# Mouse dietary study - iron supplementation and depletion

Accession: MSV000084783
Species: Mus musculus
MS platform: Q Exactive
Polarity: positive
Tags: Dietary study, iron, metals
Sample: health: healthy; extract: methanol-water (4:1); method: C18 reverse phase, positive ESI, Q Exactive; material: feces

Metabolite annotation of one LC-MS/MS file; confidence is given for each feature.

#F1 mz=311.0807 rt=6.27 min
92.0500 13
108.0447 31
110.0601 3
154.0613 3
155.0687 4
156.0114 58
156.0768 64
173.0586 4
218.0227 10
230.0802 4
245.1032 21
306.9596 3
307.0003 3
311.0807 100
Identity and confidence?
Main product ions: 245.1032 C12H13N4O2+, 218.0227 C6H8N3O4S+, 156.0768 C6H10N3O2+, 156.0114 C6H6NO2S+, 108.0447 C6H6NO+, 92.0500 C6H6N+. Sulfadimethoxine, C12H14N4O4S, [M+H]+, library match (level 2). SMILES COc1cc(NS(=O)(=O)c2ccc(N)cc2)nc(OC)n1 No standard was run, so an isomer is possible.

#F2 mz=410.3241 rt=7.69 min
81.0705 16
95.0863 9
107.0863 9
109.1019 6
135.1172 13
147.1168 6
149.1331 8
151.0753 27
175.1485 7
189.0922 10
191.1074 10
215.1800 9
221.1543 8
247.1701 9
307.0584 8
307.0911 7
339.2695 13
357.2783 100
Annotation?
Main product ions: 357.2783 C24H37O2+, 339.2695 C24H35O+, 135.1172 C10H15+, 81.0705 C6H9+. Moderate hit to Deoxycholic acid, CC(CCC(=O)O)C1CCC2C3CCC4CC(O)CCC4(C)C3CC(O)C12C; C24H40O4 as [M+NH4]+. The formula is firmer than the structure. Alternative with the same formula: ChenoDeoxyCholic acid (CC(CCC(=O)O)C1CCC2C3C(O)CC4CC(O)CCC4(C)C3CCC12C).

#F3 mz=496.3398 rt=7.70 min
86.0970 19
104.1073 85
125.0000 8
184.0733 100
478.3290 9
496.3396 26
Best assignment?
Fragment formulas: 478.3290 C24H49NO6P+, 184.0733 C5H15NO4P+, 125.0000 C2H6O4P+, 104.1073 C5H14NO+, 86.0970 C5H12N+. lysophosphatidylcholine; LPC 16:0; C24H50NO7P; [M+H]+. The spectrum gives chain length, not branching or attachment site.

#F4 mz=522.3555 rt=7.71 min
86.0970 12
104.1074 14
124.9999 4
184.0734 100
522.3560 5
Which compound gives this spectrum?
Peaks explained: 184.0734 C5H15NO4P+, 104.1074 C5H14NO+. Lipid: LPC 18:1 (C26H52NO7P, [M+H]+).

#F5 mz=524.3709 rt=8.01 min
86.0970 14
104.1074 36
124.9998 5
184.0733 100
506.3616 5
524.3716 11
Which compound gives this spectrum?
Fragments: 506.3616 C26H53NO6P+, 184.0733 C5H15NO4P+, 124.9998 C2H6O4P+, 104.1074 C5H14NO+, 86.0970 C5H12N+. Fragments are those of a lysophosphatidylcholine. Mass fits LPC 18:0, C26H54NO7P, as [M+H]+.
